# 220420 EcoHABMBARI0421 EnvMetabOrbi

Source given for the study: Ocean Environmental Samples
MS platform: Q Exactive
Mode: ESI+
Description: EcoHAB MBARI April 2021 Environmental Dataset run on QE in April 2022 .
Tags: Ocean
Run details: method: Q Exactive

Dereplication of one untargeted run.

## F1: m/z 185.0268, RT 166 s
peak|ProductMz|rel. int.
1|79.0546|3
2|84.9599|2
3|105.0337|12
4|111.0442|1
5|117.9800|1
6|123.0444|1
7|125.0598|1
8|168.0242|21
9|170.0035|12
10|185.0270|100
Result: Best ion formula, uncertain: C8H9O3S+. Confidence 0.84.
Assigned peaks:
  79.0546: C6H7+
  105.0337: C7H5O+ loss of CH4O2S
  111.0442: C6H7O2+ loss of C2H2OS
  123.0444: C7H7O2+ loss of CH2OS
  125.0598: C7H9O2+ loss of COS
  168.0242: C8H8O2S+•
  170.0035: C7H6O3S+•
  185.0270: C8H9O3S+ precursor

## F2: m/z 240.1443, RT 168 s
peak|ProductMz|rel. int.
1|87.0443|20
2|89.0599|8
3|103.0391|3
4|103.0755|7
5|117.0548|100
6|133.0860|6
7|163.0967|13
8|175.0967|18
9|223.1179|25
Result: Composition C9H22NO6+; not identified further. Class: Carboxylic acids and derivatives. Confidence 1.00.
Assigned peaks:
  87.0443: C4H7O2+
  89.0599: C4H9O2+
  103.0755: C5H11O2+
  117.0548: C5H9O3+
  133.0860: C6H13O3+
  163.0967: C7H15O4+ loss of C2H7NO2
  175.0967: C8H15O4+ loss of CH7NO2
  223.1179: C9H19O6+ loss of NH3

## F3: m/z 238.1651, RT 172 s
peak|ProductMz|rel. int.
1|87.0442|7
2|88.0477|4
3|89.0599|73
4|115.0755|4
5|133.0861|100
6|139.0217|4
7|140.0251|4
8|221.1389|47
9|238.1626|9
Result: Composition C10H24NO5+; not identified further. Class: Organooxygen compounds. Confidence 1.00.
Assigned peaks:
  87.0442: C4H7O2+
  89.0599: C4H9O2+
  115.0755: C6H11O2+
  133.0861: C6H13O3+
  221.1389: C10H21O5+ loss of NH3
  238.1626: C10H24NO5+ precursor

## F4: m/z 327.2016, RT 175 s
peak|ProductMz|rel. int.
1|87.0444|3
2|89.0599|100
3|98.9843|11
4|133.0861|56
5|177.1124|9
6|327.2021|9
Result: C14H30O8, seen as [M+H]+; assigned to heptaethylene glycol, OCCOCCOCCOCCOCCOCCOCCO. Class: Organooxygen compounds. Confidence 0.98.
Assigned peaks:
  89.0599: C4H9O2+ (piece *CCOCCO)
  133.0861: C6H13O3+ (piece *CCOCCOCCO)
  177.1124: C8H17O4+ (piece *CCOCCOCCOCCO)
  327.2021: C14H31O8+ precursor
Possible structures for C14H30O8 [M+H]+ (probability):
  heptaethylene glycol, OCCOCCOCCOCCOCCOCCOCCO (98%)
  none of these (2%)

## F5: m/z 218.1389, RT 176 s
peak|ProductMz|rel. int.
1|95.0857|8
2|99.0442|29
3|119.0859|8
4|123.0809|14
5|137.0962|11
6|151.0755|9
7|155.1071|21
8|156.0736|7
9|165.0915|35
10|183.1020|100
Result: Composition C10H20NO4+; not identified further. Confidence 1.00.
Assigned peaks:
  95.0857: C7H11+
  99.0442: C5H7O2+
  119.0859: C9H11+ loss of CH9NO4
  123.0809: C8H11O+ loss of C2H9NO3
  137.0962: C9H13O+ loss of CH7NO3
  151.0755: C9H11O2+ loss of CH9NO2
  155.1071: C9H15O2+ loss of CH5NO2
  165.0915: C10H13O2+ loss of 2 H2O + NH3
  183.1020: C10H15O3+ loss of H2O + NH3

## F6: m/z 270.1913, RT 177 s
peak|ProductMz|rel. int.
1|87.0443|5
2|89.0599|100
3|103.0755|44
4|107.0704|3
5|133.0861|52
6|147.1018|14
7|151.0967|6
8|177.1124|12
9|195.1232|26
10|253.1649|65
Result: C11H24O6, seen as [M+NH4]+; assigned to 2,5,8,11,14-Pentaoxahexadecan-16-ol, COCCOCCOCCOCCOCCO. Class: Organooxygen compounds. Confidence 0.94.
Assigned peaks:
  87.0443: C4H7O2+
  89.0599: C4H9O2+
  103.0755: C5H11O2+ (piece *CCOCCOC)
  133.0861: C6H13O3+
  147.1018: C7H15O3+ (piece *CCOCCOCCOC)
  151.0967: C6H15O4+ (piece *OCCOCCOCCO)
  177.1124: C8H17O4+ loss of C3H11NO2
  195.1232: C8H19O5+ (piece *OCCOCCOCCOCCO)
  253.1649: C11H25O6+ loss of NH3
Possible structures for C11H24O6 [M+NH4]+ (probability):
  2,5,8,11,14-Pentaoxahexadecan-16-ol, COCCOCCOCCOCCOCCO (94%)
  none of these (6%)

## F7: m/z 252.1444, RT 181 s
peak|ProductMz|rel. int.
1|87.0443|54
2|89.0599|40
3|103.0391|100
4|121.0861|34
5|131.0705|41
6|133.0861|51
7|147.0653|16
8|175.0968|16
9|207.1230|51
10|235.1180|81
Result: Composition C10H22NO6+; not identified further. Confidence 0.98.
Assigned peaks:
  87.0443: C4H7O2+
  89.0599: C4H9O2+
  103.0391: C4H7O3+
  121.0861: C5H13O3+
  131.0705: C6H11O3+
  133.0861: C6H13O3+
  147.0653: C6H11O4+
  175.0968: C8H15O4+ loss of C2H7NO2
  207.1230: C9H19O5+ loss of CH3NO
  235.1180: C10H19O6+ loss of NH3

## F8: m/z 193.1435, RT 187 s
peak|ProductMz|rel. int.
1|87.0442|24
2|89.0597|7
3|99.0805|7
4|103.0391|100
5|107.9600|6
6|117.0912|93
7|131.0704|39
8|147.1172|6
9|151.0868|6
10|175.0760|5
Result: Likely formula C9H20O4 ([M+H]+, ion C9H21O4+). Class: Organooxygen compounds. Confidence 0.90.
Assigned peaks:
  87.0442: C4H7O2+
  89.0597: C4H9O2+
  99.0805: C6H11O+ loss of C3H10O3
  103.0391: C4H7O3+ loss of C5H14O
  117.0912: C6H13O2+ loss of C3H8O2
  131.0704: C6H11O3+ loss of C3H10O
